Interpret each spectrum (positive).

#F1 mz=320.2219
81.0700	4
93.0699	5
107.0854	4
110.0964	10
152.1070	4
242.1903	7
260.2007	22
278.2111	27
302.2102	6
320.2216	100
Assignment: Ion formula C19H30NO3+; adduct and structure open. Estimated probability 1.00. RT 4.6 min.
Annotated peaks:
320.2216 C19H30NO3+ (precursor)
302.2102 C19H28NO2+ loss of H2O
278.2111 C17H28NO2+ loss of C2H2O
260.2007 C17H26NO+ loss of C2H4O2
242.1903 C17H24N+ loss of C2H6O3
152.1070 C9H14NO+ loss of C10H16O2
110.0964 C7H12N+
107.0854 C8H11+
93.0699 C7H9+
81.0700 C6H9+

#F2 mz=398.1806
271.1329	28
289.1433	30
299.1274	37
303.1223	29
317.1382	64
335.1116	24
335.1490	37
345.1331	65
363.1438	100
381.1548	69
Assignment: C19H28NO8+; most likely C19H24O8 as [M+NH4]+. No structure assigned. Estimated probability 0.98. RT 4.8 min.
Annotated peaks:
381.1548 C19H25O8+ loss of NH3
363.1438 C19H23O7+ loss of H2O + NH3
345.1331 C19H21O6+ loss of 2 H2O + NH3
335.1490 C18H23O6+ loss of CH5NO2
335.1116 C17H19O7+ loss of C2H9NO
317.1382 C18H21O5+ loss of CH7NO3
303.1223 C17H19O5+ loss of C2H9NO3
299.1274 C18H19O4+ loss of CH9NO4
289.1433 C17H21O4+ loss of C2H7NO4
271.1329 C17H19O3+ loss of C2H9NO5

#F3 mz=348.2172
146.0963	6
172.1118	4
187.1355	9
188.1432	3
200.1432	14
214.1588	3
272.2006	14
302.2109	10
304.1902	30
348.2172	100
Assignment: C20H30NO4+; most likely C20H29NO4 as [M+H]+. No structure assigned. Estimated probability 0.72. RT 4.8 min.
Annotated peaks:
348.2172 C20H30NO4+ (precursor)
304.1902 C18H26NO3+ loss of C2H4O
302.2109 C19H28NO2+ loss of CH2O2
272.2006 C18H26NO+ loss of C2H4O3
214.1588 C15H20N+ loss of C5H10O4
200.1432 C14H18N+ loss of C6H12O4
188.1432 C13H18N+ loss of C7H12O4
187.1355 C13H17N+•
172.1118 C12H14N+ loss of C8H16O4
146.0963 C10H12N+

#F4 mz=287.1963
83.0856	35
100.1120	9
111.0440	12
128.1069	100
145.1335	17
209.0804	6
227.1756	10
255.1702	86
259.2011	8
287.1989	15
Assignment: Ion formula C14H27N2O4+; adduct and structure open. Estimated probability 1.00. RT 4.8 min.
Annotated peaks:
287.1989 C14H27N2O4+ (precursor)
259.2011 C13H27N2O3+ loss of CO
255.1702 C13H23N2O3+ loss of CH4O
227.1756 C12H23N2O2+ loss of C2H4O2
145.1335 C7H17N2O+ loss of C7H10O3
128.1069 C7H14NO+ loss of C7H13NO3
111.0440 C6H7O2+ loss of C8H20N2O2
100.1120 C6H14N+ loss of C8H13NO4
83.0856 C6H11+

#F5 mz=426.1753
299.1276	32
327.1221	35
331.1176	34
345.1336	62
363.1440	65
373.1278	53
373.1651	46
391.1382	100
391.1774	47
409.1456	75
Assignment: C20H28NO9+; most likely C20H24O9 as [M+NH4]+. No structure assigned. Estimated probability 0.98. RT 5.0 min.
Annotated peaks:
391.1382 C20H23O8+ loss of H2O + NH3
373.1278 C20H21O7+ loss of 2 H2O + NH3
363.1440 C19H23O7+ loss of CH5NO2
345.1336 C19H21O6+ loss of CH7NO3
331.1176 C18H19O6+ loss of C2H9NO3
327.1221 C19H19O5+ loss of CH9NO4
299.1276 C18H19O4+ loss of C2H9NO5

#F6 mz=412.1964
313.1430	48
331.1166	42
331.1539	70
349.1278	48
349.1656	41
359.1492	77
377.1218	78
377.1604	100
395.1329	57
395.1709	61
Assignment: C20H30NO8+; most likely C20H26O8 as [M+NH4]+. No structure assigned. Estimated probability 0.95. RT 4.9 min.
Annotated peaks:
395.1709 C20H27O8+ loss of NH3
377.1604 C20H25O7+ loss of H2O + NH3
359.1492 C20H23O6+ loss of 2 H2O + NH3
349.1656 C19H25O6+ loss of CH5NO2
349.1278 C18H21O7+ loss of C2H9NO
331.1539 C19H23O5+ loss of CH7NO3
331.1166 C18H19O6+ loss of C2H11NO2
313.1430 C19H21O4+ loss of CH9NO4

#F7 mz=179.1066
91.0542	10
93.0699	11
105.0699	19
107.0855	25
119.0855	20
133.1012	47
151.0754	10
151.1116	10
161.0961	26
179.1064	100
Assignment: Ion formula C11H15O2+; adduct and structure open. Estimated probability 1.00. RT 5.0 min.
Annotated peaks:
179.1064 C11H15O2+ (precursor)
161.0961 C11H13O+ loss of H2O
151.1116 C10H15O+ loss of CO
151.0754 C9H11O2+ loss of C2H4
133.1012 C10H13+ loss of CH2O2
119.0855 C9H11+ loss of C2H4O2
107.0855 C8H11+ loss of C3H4O2
105.0699 C8H9+ loss of C3H6O2
93.0699 C7H9+ loss of C4H6O2
91.0542 C7H7+ loss of C4H8O2

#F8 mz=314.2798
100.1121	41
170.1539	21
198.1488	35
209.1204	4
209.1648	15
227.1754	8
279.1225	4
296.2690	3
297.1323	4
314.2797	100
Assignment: C17H36N3O2+; most likely C17H35N3O2 as [M+H]+. No structure assigned. Estimated probability 0.96. RT 4.6 min.
Ranked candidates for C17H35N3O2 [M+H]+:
CCCCCNC(=O)CCCCC(=O)NCCCCCCN (in silico) 0.20
none of these 0.80
Annotated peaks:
314.2797 C17H36N3O2+ (precursor)
296.2690 C17H34N3O+ loss of H2O
227.1754 C12H23N2O2+ loss of C5H13N
198.1488 C11H20NO2+ loss of C6H16N2
170.1539 C10H20NO+ loss of C7H16N2O
100.1121 C6H14N+

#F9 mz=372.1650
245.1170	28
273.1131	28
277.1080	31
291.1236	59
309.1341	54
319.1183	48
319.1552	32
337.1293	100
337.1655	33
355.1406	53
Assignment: C17H26NO8+; most likely C17H22O8 as [M+NH4]+. No structure assigned. Estimated probability 0.98. RT 4.7 min.
Annotated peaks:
337.1293 C17H21O7+ loss of H2O + NH3
319.1183 C17H19O6+ loss of 2 H2O + NH3
309.1341 C16H21O6+ loss of CH5NO2
291.1236 C16H19O5+ loss of CH7NO3
277.1080 C15H17O5+ loss of C2H9NO3
273.1131 C16H17O4+ loss of CH9NO4
245.1170 C15H17O3+ loss of C2H9NO5

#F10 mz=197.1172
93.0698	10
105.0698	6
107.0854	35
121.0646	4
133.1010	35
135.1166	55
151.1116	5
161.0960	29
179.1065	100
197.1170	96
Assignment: [M+H]+, C11H16O3, CC1(C)CC(O)CC2(C)OC(=O)C=C12, Loliolide [level 2] No standard was run, so an isomer is possible. (Benzofurans). RT 4.9 min.
Annotated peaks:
197.1170 C11H17O3+ (precursor)
179.1065 C11H15O2+ loss of H2O
161.0960 C11H13O+ loss of 2 H2O
151.1116 C10H15O+ loss of CH2O2
135.1166 C10H15+ loss of CH2O3
133.1010 C10H13+ loss of CH2O2 + H2O
121.0646 C8H9O+ loss of C3H8O2
107.0854 C8H11+ loss of C3H6O3
105.0698 C8H9+ loss of C3H8O3
93.0698 C7H9+ loss of C4H8O3

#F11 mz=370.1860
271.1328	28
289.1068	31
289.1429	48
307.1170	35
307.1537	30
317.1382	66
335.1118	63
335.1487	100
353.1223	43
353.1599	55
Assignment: C18H28NO7+; most likely C18H24O7 as [M+NH4]+. No structure assigned. Estimated probability 0.98. RT 4.9 min.
Annotated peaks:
353.1599 C18H25O7+ loss of NH3
335.1487 C18H23O6+ loss of H2O + NH3
317.1382 C18H21O5+ loss of 2 H2O + NH3
307.1537 C17H23O5+ loss of CH5NO2
307.1170 C16H19O6+ loss of C2H9NO
289.1429 C17H21O4+ loss of CH7NO3
289.1068 C16H17O5+ loss of C2H11NO2
271.1328 C17H19O3+ loss of CH9NO4

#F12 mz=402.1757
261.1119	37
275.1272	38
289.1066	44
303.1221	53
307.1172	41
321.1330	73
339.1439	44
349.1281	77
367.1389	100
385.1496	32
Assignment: C18H28NO9+; most likely C18H24O9 as [M+NH4]+. No structure assigned. Estimated probability 0.97. RT 4.7 min.
Annotated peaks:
385.1496 C18H25O9+ loss of NH3
367.1389 C18H23O8+ loss of H2O + NH3
349.1281 C18H21O7+ loss of 2 H2O + NH3
339.1439 C17H23O7+ loss of CH5NO2
321.1330 C17H21O6+ loss of CH7NO3
307.1172 C16H19O6+ loss of C2H9NO3
303.1221 C17H19O5+ loss of CH9NO4
289.1066 C16H17O5+ loss of C2H11NO4
275.1272 C16H19O4+ loss of C2H9NO5
261.1119 C15H17O4+ loss of C3H11NO5

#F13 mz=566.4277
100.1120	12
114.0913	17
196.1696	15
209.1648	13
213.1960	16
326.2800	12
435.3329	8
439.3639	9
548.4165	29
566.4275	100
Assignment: C30H56N5O5+; most likely C30H55N5O5 as [M+H]+. No structure assigned. Class: Lactams. Estimated probability 0.95. RT 5.0 min.
Annotated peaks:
566.4275 C30H56N5O5+ (precursor)
548.4165 C30H54N5O4+ loss of H2O
439.3639 C24H47N4O3+ loss of C6H9NO2
435.3329 C24H43N4O3+ loss of C6H13NO2
326.2800 C18H36N3O2+
213.1960 C12H25N2O+
209.1648 C12H21N2O+
196.1696 C12H22NO+
114.0913 C6H12NO+
100.1120 C6H14N+

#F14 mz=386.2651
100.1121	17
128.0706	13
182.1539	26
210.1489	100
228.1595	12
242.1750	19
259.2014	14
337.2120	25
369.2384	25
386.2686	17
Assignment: C19H36N3O5+; most likely C19H35N3O5 as [M+H]+. No structure assigned. Estimated probability 0.91. RT 4.8 min.
Annotated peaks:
386.2686 C19H36N3O5+ (precursor)
369.2384 C19H33N2O5+ loss of NH3
337.2120 C18H29N2O4+ loss of CH7NO
259.2014 C13H27N2O3+ loss of C6H9NO2
242.1750 C13H24NO3+ loss of C6H12N2O2
228.1595 C12H22NO3+ loss of C7H14N2O2
210.1489 C12H20NO2+ loss of C7H16N2O3
182.1539 C11H20NO+
128.0706 C6H10NO2+
100.1121 C6H14N+

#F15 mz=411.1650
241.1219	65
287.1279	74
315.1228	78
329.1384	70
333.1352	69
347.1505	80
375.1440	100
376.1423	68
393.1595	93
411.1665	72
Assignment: C20H27O9+; most likely C20H26O9 as [M+H]+. No structure assigned. Estimated probability 0.96. RT 4.8 min.
Annotated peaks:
411.1665 C20H27O9+ (precursor)
375.1440 C20H23O7+ loss of 2 H2O
347.1505 C19H23O6+ loss of CH2O2 + H2O
329.1384 C19H21O5+ loss of CH6O4
315.1228 C18H19O5+ loss of C2H8O4
287.1279 C17H19O4+ loss of C3H8O5
241.1219 C16H17O2+ loss of C4H10O7

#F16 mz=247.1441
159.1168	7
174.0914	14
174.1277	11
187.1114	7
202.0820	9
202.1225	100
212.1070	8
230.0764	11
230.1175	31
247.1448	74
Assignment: Ion formula C14H19N2O2+; adduct and structure open. Estimated probability 1.00. RT 5.0 min.
Annotated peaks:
247.1448 C14H19N2O2+ (precursor)
230.1175 C14H16NO2+ loss of NH3
212.1070 C14H14NO+ loss of H2O + NH3
202.1225 C13H16NO+ loss of CH3NO
187.1114 C13H15O+ loss of CH4N2O
174.1277 C12H16N+ loss of C2H3NO2
174.0914 C11H12NO+ loss of C3H7NO
159.1168 C12H15+ loss of C2H4N2O2

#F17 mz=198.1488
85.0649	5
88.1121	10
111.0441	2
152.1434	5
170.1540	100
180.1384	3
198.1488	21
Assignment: Ion formula C11H20NO2+; adduct and structure open. Estimated probability 1.00. RT 4.8 min.
Annotated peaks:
198.1488 C11H20NO2+ (precursor)
170.1540 C10H20NO+ loss of CO
152.1434 C10H18N+ loss of CH2O2
88.1121 C5H14N+ loss of C6H6O2
85.0649 C5H9O+ loss of C6H11NO

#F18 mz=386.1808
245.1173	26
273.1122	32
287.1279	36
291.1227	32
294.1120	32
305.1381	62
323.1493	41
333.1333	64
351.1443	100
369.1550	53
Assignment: C18H28NO8+; most likely C18H24O8 as [M+NH4]+. No structure assigned. Estimated probability 0.99. RT 5.0 min.
Annotated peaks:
369.1550 C18H25O8+ loss of NH3
351.1443 C18H23O7+ loss of H2O + NH3
333.1333 C18H21O6+ loss of 2 H2O + NH3
323.1493 C17H23O6+ loss of CH5NO2
305.1381 C17H21O5+ loss of CH7NO3
291.1227 C16H19O5+ loss of C2H9NO3
287.1279 C17H19O4+ loss of CH9NO4
273.1122 C16H17O4+ loss of C2H11NO4
245.1173 C15H17O3+ loss of C3H11NO5

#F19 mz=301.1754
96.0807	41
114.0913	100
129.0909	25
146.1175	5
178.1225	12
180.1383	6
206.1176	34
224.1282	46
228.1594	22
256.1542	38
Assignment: Ion formula C14H25N2O5+; adduct and structure open. Class: Fatty Acyls. Estimated probability 0.96. RT 5.0 min.
Annotated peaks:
256.1542 C13H22NO4+ loss of CH3NO
228.1594 C12H22NO3+ loss of C2H3NO2
224.1282 C12H18NO3+ loss of C2H7NO2
206.1176 C12H16NO2+ loss of C2H9NO3
180.1383 C11H18NO+ loss of C3H7NO4
178.1225 C11H16NO+ loss of C3H9NO4
146.1175 C7H16NO2+ loss of C7H9NO3
129.0909 C7H13O2+ loss of C7H12N2O3
114.0913 C6H12NO+ loss of C8H13NO4
96.0807 C6H10N+

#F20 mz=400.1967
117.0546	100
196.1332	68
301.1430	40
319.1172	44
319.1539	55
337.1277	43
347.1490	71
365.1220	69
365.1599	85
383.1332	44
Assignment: Ion formula C19H30NO8+; adduct and structure open. Estimated probability 0.98. RT 5.0 min.
Annotated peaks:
365.1599 C19H25O7+ loss of H2O + NH3
347.1490 C19H23O6+ loss of 2 H2O + NH3
337.1277 C17H21O7+ loss of C2H9NO
319.1539 C18H23O5+ loss of CH7NO3
319.1172 C17H19O6+ loss of C2H11NO2
301.1430 C18H21O4+ loss of CH9NO4
196.1332 C11H18NO2+
117.0546 C5H9O3+

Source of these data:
Source given for the study: environmental samples
Mass spectrometer: Q Exactive
Method: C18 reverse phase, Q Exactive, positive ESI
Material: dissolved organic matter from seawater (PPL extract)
Extract: solid phase extraction (PPL), methanol
Dataset: Lab ETNP 2017 and 2018
